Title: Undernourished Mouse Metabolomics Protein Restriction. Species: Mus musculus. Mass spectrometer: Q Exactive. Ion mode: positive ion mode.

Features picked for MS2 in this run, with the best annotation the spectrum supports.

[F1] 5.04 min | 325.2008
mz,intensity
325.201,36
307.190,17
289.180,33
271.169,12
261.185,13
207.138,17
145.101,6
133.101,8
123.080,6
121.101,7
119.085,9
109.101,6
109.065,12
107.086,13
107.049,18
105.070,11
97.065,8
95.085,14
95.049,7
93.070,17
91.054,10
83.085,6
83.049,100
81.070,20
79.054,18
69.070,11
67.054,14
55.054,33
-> Main product ions: 83.049 C5H7O+, 55.054 C4H7+. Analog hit: FA 18:2;O3 | [M+H-H2O]+ | delta +13.9793 | +O -H2. That gives C18H29O5+. The formula is firmer than the structure.

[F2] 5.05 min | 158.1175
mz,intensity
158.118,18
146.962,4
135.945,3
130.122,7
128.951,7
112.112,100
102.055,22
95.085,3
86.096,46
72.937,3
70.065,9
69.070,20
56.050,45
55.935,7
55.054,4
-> Assigned ions: 112.112 C7H14N+, 102.055 C4H8NO2+, 86.096 C5H12N+, 70.065 C4H8N+, 69.070 C5H9+, 56.050 C3H6N+. C8H16NO2+; most likely C8H15NO2 as [M+H]+. No structure assigned. Estimated probability 0.86.
Chance of each structure for C8H15NO2 [M+H]+: 0.13 2-(ethenylamino)-4-methylpentanoic acid, C=CNC(CC(C)C)C(=O)O | 0.04 2-methyl-4-(2-methylpropyl)-1,3-oxazolidin-5-one, CC(C)CC1NC(C)OC1=O | 0.83 not listed

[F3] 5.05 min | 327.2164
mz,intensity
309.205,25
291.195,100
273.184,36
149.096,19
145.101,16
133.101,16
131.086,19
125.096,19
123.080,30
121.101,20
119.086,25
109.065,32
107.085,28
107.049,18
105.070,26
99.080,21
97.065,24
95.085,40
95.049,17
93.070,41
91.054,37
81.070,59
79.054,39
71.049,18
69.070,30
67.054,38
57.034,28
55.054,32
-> Ion formula C18H31O5+; adduct and structure open. Estimated probability 1.00.

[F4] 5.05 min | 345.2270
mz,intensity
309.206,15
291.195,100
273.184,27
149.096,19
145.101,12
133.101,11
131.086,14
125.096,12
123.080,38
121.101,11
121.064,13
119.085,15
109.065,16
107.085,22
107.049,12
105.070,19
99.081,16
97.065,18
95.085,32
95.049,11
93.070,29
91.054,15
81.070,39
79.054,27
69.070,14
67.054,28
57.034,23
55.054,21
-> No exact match. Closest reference: FA 18:2;O3 ([M+H-H2O]+ 311.2217), shifted by +34.0055 (+H2O2). Ion formula C18H33O6+. Treat the relationship as a lead only.

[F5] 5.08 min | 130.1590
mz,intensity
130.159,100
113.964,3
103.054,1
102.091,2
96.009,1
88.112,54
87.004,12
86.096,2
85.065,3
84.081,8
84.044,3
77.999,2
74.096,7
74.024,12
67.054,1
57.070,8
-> Ion formula C8H20N+; adduct and structure open. Estimated probability 1.00.

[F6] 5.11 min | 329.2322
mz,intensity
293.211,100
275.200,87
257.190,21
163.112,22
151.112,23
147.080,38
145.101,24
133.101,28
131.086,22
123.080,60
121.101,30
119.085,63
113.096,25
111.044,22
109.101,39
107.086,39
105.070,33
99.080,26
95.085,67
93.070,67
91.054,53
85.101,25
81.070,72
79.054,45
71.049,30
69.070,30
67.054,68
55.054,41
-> Ion formula C18H33O5+; adduct and structure open. Estimated probability 1.00.

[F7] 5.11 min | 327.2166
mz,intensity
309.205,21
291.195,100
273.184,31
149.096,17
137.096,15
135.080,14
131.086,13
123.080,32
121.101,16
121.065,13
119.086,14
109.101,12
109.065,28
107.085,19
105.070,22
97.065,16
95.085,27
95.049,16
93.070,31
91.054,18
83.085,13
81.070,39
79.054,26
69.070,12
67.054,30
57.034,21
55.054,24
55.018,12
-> Ion formula C18H31O5+; adduct and structure open. Estimated probability 1.00.

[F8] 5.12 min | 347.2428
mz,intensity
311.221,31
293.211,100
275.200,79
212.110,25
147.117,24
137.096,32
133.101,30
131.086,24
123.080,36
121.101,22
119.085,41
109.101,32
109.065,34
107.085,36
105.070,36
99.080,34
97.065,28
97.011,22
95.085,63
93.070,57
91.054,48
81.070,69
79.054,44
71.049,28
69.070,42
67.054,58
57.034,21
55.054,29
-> C18H35O6+; most likely C18H34O6 as [M+H]+. No structure assigned. Estimated probability 0.96.

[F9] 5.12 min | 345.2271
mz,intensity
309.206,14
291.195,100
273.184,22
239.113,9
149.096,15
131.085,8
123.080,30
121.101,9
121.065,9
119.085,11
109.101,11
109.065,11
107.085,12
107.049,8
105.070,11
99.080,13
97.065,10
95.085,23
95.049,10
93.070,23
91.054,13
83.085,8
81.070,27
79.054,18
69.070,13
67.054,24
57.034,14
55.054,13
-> C18H33O6+; most likely C18H32O6 as [M+H]+. No structure assigned. Estimated probability 0.90.
Chance of each structure for C18H32O6 [M+H]+: 0.07 delta14-10-PhytoF, CCC(O)C=CC1OC(C(O)CCCCCCCC(=O)O)CC1O | 0.06 FA 18:2+4O, CCC(O)C1CC(O)C(C=CC(O)CCCCCCCC(=O)O)O1 | 0.04 delta10-13-PhytoF, CCC1OC(C(O)C=CC(O)CCCCCCCC(=O)O)CC1O | 0.04 delta14-9-PhytoF, CCC(O)C=CC(O)C1CC(O)C(CCCCCCCC(=O)O)O1 | 0.79 not listed

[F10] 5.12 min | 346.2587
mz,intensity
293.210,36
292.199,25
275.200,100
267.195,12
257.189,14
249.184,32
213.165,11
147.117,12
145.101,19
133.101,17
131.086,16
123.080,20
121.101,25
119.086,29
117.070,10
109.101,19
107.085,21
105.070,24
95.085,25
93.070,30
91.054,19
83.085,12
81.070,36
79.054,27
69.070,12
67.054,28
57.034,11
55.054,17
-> Ion formula C18H36NO5+; adduct and structure open. Estimated probability 1.00.

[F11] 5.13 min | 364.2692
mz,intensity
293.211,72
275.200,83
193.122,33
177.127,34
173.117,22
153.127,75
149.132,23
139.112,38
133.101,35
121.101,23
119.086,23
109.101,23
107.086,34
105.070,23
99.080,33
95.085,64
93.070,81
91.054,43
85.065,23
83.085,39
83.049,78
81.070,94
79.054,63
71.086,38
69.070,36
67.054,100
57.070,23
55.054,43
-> C18H38NO6+; most likely C18H34O6 as [M+NH4]+. No structure assigned. Estimated probability 0.99.

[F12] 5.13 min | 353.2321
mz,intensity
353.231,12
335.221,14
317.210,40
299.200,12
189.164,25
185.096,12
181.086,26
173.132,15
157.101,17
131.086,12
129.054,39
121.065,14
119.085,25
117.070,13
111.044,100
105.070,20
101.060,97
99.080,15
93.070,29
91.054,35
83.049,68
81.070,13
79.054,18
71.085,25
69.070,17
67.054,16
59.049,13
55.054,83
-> Fragments: 111.044 C6H7O2+, 101.060 C5H9O2+, 55.054 C4H7+. Ion formula C20H33O5+; adduct and structure open. Estimated probability 1.00.

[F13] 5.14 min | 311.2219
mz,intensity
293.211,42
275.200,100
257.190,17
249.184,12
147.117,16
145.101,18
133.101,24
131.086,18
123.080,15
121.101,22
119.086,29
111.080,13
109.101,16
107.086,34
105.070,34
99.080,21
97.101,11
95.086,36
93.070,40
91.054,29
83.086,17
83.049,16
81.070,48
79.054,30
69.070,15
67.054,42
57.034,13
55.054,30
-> Ion formula C18H31O4+; adduct and structure open. Estimated probability 1.00.

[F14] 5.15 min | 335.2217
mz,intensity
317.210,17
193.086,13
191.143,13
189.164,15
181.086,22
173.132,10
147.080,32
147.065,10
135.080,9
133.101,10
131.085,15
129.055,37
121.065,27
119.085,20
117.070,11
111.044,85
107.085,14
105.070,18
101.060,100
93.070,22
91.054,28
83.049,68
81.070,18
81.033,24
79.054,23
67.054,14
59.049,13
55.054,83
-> Ion formula C20H31O4+; adduct and structure open. Estimated probability 1.00.

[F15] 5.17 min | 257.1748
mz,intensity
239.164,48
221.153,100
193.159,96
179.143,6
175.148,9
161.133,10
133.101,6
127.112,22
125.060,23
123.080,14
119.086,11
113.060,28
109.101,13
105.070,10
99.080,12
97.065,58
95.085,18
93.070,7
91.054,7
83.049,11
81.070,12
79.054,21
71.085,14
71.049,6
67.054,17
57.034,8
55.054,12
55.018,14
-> C14H25O4+; most likely C14H24O4 as [M+H]+. No structure assigned. Estimated probability 0.93.

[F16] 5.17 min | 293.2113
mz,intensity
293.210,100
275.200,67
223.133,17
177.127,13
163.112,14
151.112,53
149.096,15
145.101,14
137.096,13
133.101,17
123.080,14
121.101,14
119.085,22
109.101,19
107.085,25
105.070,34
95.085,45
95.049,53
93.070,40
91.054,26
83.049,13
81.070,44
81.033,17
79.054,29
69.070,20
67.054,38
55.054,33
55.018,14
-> Ion formula C18H29O3+; adduct and structure open. Likely class: Fatty Acyls. Estimated probability 1.00.

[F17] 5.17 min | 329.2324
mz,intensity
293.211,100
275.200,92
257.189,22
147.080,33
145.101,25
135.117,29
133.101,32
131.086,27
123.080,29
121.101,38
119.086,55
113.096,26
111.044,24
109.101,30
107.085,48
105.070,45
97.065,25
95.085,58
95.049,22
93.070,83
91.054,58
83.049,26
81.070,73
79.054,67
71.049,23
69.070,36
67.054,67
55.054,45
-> Fragment formulas: 293.211 C18H29O3+, 275.200 C18H27O2+, 93.070 C7H9+, 81.070 C6H9+. Ion formula C18H33O5+; adduct and structure open. Estimated probability 1.00.

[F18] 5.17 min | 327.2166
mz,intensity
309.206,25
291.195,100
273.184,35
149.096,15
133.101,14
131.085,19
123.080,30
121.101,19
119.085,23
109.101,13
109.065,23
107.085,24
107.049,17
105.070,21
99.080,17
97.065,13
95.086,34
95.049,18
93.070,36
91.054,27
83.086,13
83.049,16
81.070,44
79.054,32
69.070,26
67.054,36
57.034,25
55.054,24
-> Ion formula C18H31O5+; adduct and structure open. Estimated probability 1.00.

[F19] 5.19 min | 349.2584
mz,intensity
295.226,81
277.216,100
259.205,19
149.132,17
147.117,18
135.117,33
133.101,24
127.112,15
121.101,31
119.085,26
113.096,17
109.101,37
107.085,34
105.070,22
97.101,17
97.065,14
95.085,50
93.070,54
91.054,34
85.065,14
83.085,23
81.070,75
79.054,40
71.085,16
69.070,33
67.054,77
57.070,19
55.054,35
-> C18H37O6+; most likely C18H36O6 as [M+H]+. No structure assigned. Estimated probability 0.98.
Chance of each structure for C18H36O6 [M+H]+: 0.19 9,10,12,13-Tetrahydroxyoctadecanoic acid, CCCCCC(O)C(O)CC(O)C(O)CCCCCCCC(=O)O | 0.05 O=C(O)CCCCCCCC(O)CCC(O)C(O)CCCCCO (in silico) | 0.76 not listed

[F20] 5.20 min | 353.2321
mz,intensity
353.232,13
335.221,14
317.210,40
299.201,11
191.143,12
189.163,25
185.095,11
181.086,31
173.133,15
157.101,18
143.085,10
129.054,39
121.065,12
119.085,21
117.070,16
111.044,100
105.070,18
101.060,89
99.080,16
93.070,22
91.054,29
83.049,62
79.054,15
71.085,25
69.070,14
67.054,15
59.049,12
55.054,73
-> Main product ions: 111.044 C6H7O2+, 101.060 C5H9O2+, 83.049 C5H7O+, 55.054 C4H7+. Ion formula C20H33O5+; adduct and structure open. Estimated probability 1.00.

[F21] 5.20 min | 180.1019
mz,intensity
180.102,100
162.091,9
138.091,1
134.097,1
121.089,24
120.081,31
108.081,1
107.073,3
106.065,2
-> Main product ions: 162.091 C10H12NO+, 120.081 C8H10N+. Ion formula C10H14NO2+; adduct and structure open. Likely class: Pyridines and derivatives. Estimated probability 1.00.

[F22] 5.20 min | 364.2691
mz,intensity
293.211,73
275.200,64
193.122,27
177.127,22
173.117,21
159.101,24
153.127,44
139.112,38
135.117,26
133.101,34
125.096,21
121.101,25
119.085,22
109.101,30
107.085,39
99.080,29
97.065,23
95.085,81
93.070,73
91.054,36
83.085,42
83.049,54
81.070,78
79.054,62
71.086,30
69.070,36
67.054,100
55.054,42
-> Fragments: 293.211 C18H29O3+, 275.200 C18H27O2+, 95.085 C7H11+, 93.070 C7H9+, 81.070 C6H9+, 67.054 C5H7+. C18H38NO6+; most likely C18H34O6 as [M+NH4]+. No structure assigned. Likely class: Fatty Acyls. Estimated probability 0.99.
